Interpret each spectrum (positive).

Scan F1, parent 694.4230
≤ 5 %	99.044 124.081 134.090 146.094 155.099 191.091 219.123 235.118 243.152 265.166
5–20 %	102.068 103.076 [C5H11O2+] 113.060 [C6H9O2+] 117.091 [C6H13O2+] 147.065 [C6H11O4+] 175.096 [C8H15O4+] 199.125 221.138 [C10H21O5+]
> 20 %	103.039 [C4H7O3+] 131.070 [C6H11O3+] 133.086 [C6H13O3+] 177.112 [C8H17O4+]
-> C30H64NO16+; most likely C30H60O16 as [M+NH4]+. No structure assigned. (p = 0.93). RT 4.4 min.

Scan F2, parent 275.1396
5–20 %	81.070 [C6H9+] 93.070 [C7H9+] 95.086 [C7H11+] 105.070 [C8H9+] 107.086 [C8H11+] 109.065 [C7H9O+] 109.101 [C8H13+] 119.086 [C9H11+] 121.101 [C9H13+] 123.081 [C8H11O+] 133.101 [C10H13+] 159.117 [C12H15+] 161.133 [C12H17+] 199.148 217.158
> 20 %	69.045 [C3H5N2+] 99.044 [C5H7O2+] 138.055 [C7H8NO2+] 147.117 [C11H15+] 230.118 [C14H16NO2+ (CH3NO lost)] 257.190 275.139 [C15H19N2O3+ (precursor)]
-> C15H19N2O3+; most likely C15H18N2O3 as [M+H]+. No structure assigned. (p = 0.80). RT 4.5 min.

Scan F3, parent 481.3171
≤ 5 %	73.028 97.065 107.071 131.070 [C6H11O3+] 175.097 187.133 195.123 221.139 231.159 235.155 239.149 283.175 [C12H27O7+] 327.202 371.227
5–20 %	81.070 [C6H9+] 87.044 [C4H7O2+] 99.081 [C6H11O+] 143.107 [C8H15O2+] 464.289
> 20 %	89.060 133.086 177.112
-> The ion is best explained as C27H45O7+. RT 4.5 min.

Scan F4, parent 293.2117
> 20 %	71.049 81.070 [C6H9+] 85.065 [C5H9O+] 93.070 [C7H9+] 95.086 [C7H11+] 99.044 105.070 [C8H9+] 107.086 [C8H11+] 109.101 [C8H13+] 119.086 [C9H11+] 121.101 [C9H13+] 123.080 [C8H11O+] 125.096 [C8H13O+] 133.101 [C10H13+] 145.101 [C11H13+] 147.117 [C11H15+] 161.132 [C12H17+] 163.112 [C11H15O+] 217.159 [C15H21O+ (C3H8O2 lost)] 257.190 [C18H25O+ (2 H2O lost)] 275.201 [C18H27O2+ (H2O lost)] 293.211 [C18H29O3+ (precursor)]
-> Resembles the [M+H-H2O]+ spectrum of 5-hydroxyculmorin (CC1(C)C(O)CCC2(C)C3C(O)CC2(C)C(O)C31, m/z 237.1849); the precursor differs by +C3H4O. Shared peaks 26, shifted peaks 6. That gives C18H29O3+. The formula is firmer than the structure. RT 4.5 min.

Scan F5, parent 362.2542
5–20 %	105.070 [C8H9+] 123.117 [C9H15+] 165.127 [C11H17O+] 169.086 [C9H13O3+] 245.190 [C17H25O+]
> 20 %	67.054 [C5H7+] 69.070 [C5H9+] 74.096 81.070 [C6H9+] 93.070 [C7H9+] 95.086 [C7H11+] 97.065 [C6H9O+] 111.044 [C6H7O2+] 123.080 [C8H11O+] 125.060 [C7H9O2+] 139.112 [C9H15O+] 141.091 [C8H13O2+] 151.075 [C9H11O2+] 273.185 [C18H25O2+ (H11NO4 lost)] 291.195 [C18H27O3+ (H9NO3 lost)] 309.206 [C18H29O4+ (2 H2O + NH3 lost)] 327.216 [C18H31O5+ (H2O + NH3 lost)]
-> Composition C18H36NO6+; not identified further. (p = 1.00). RT 4.5 min.

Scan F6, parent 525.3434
≤ 5 %	73.028 [C3H5O2+] 73.065 81.070 99.044 [C5H7O2+] 103.039 113.096 117.091 130.159 143.107 [C8H15O2+] 175.097 195.123 221.139 239.149 327.201
5–20 %	87.044 [C4H7O2+] 97.065 [C6H9O+] 99.081 [C6H11O+] 131.070 [C6H11O3+] 508.314
> 20 %	89.060 133.086 177.112
-> The ion is best explained as C29H49O8+. RT 4.5 min.

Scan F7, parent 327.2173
5–20 %	79.054 [C6H7+]
> 20 %	67.054 [C5H7+] 69.070 [C5H9+] 81.070 [C6H9+] 93.070 [C7H9+] 95.086 [C7H11+] 97.065 [C6H9O+] 98.984 105.070 [C8H9+] 107.086 [C8H11+] 109.065 [C7H9O+] 109.101 [C8H13+] 111.044 [C6H7O2+] 119.086 [C9H11+] 121.101 [C9H13+] 123.081 [C8H11O+] 123.117 [C9H15+] 125.060 [C7H9O2+] 151.075 [C9H11O2+] 273.185 [C18H25O2+ (3 H2O lost)] 291.196 [C18H27O3+ (2 H2O lost)] 309.207 [C18H29O4+ (H2O lost)]
-> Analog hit: FA 18:2;O3 | [M+H-H2O]+ | delta +15.9949 | +O. (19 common, 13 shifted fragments) That gives C18H31O5+. Treat the relationship as a lead only. May be an in-source fragment of F5. RT 4.6 min.

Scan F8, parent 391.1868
≤ 5 %	57.034 57.070 69.034 [C4H5O+] 71.049 71.086 74.096 95.086 97.065 117.055 123.080 167.034 241.134 [C15H17N2O+] 355.163
5–20 %	81.034 [C5H5O+] 99.044 [C5H7O2+] 149.023 [C8H5O3+] 242.105 [C14H14N2O2+•]
> 20 %	257.128 [C15H17N2O2+] 373.176 [C20H25N2O5+ (H2O lost)] 391.186 [C20H27N2O6+ (precursor)]
-> C20H27N2O6+; most likely C20H26N2O6 as [M+H]+. No structure assigned. (p = 0.76). RT 4.6 min.

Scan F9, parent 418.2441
5–20 %	95.086 [C7H11+] 99.044 [C5H7O2+] 101.060 [C5H9O2+] 109.065 [C7H9O+] 109.101 [C8H13+] 111.044 [C6H7O2+] 111.081 [C7H11O+] 113.060 [C6H9O2+] 121.101 [C9H13+] 123.081 [C8H11O+] 125.060 [C7H9O2+] 137.096 [C9H13O+] 139.075 [C8H11O2+] 141.091 [C8H13O2+] 165.091 [C10H13O2+] 169.086 [C9H13O3+] 183.101 [C10H15O3+] 383.208 [C20H31O7+ (H2O + NH3 lost)]
> 20 %	74.096 97.065 [C6H9O+] 115.076 [C6H11O2+] 130.159
-> Tentative composition C20H36NO8+. (p = 0.80). RT 4.6 min.

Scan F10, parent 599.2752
5–20 %	87.044 [C4H7O2+] 89.060 [C4H9O2+] 99.056 [C4H7N2O+] 114.055 [C5H8NO2+] 123.117 [C9H15+] 128.144 [C8H18N+] 133.086 [C6H13O3+] 136.076 [C8H10NO+] 149.027 [C5H9O3S+] 213.160 [C11H21N2O2+] 251.102 [C12H15N2O4+] 279.134 [C14H19N2O4+] 281.188 336.194 [C19H28O5+•] 489.272 [C25H37N4O6+]
> 20 %	70.065 [C4H8N+] 270.181 [C13H24N3O3+] 308.197 [C16H26N3O3+] 326.208 [C16H28N3O4+] 354.203 [C17H28N3O5+] 418.201 535.275 [C26H39N4O8+ (CH4OS lost)]
-> C27H43N4O9S+; most likely C27H42N4O9S as [M+H]+. No structure assigned. (p = 0.99). RT 4.7 min.

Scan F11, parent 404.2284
5–20 %	95.086 [C7H11+] 99.044 [C5H7O2+] 111.081 [C7H11O+] 113.060 [C6H9O2+] 127.075 [C7H11O2+] 143.070 [C7H11O3+] 165.091 [C10H13O2+] 203.091 [C9H15O5+]
> 20 %	74.096 97.065 [C6H9O+] 101.060 [C5H9O2+] 105.070 [C8H9+] 106.074 109.065 [C7H9O+] 111.044 [C6H7O2+] 115.076 [C6H11O2+] 121.065 [C8H9O+] 123.081 [C8H11O+] 125.060 [C7H9O2+] 169.086 [C9H13O3+] 387.202 [C19H31O8+ (NH3 lost)] 404.227 [C19H34NO8+ (precursor)]
-> Tentative composition C19H34NO8+. (p = 0.76). RT 4.7 min.

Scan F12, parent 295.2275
> 20 %	69.070 [C5H9+] 81.070 [C6H9+] 85.065 [C5H9O+] 93.070 [C7H9+] 95.086 [C7H11+] 97.065 [C6H9O+] 99.044 107.086 [C8H11+] 109.065 109.101 [C8H13+] 113.096 [C7H13O+] 119.086 [C9H11+] 121.101 [C9H13+] 123.081 [C8H11O+] 123.117 [C9H15+] 125.096 [C8H13O+] 133.101 [C10H13+] 135.117 [C10H15+] 137.096 [C9H13O+] 173.132 277.216 [C18H29O2+ (H2O lost)] 295.227 [C18H31O3+ (precursor)]
-> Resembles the [M+H]+ spectrum of 1-methyl-4-(6-methylhept-5-en-2-yl)-2,3-dioxabicyclo[2.2.2]oct-5-ene (CC(C)=CCCC(C)C12C=CC(C)(CC1)OO2, m/z 237.1849); the precursor differs by +C3H6O. 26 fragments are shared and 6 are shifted. So [M+H]+ of C18H30O3. The scaffold is a hypothesis. RT 4.8 min.

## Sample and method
Species named by the depositors: Cyanobacteria
Acquired on: Q Exactive
Study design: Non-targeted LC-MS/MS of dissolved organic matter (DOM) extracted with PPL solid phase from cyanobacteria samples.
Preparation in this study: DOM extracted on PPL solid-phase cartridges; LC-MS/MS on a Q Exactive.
Material: dissolved organic matter PPL extract
Extract: PPL solid phase extraction
Project: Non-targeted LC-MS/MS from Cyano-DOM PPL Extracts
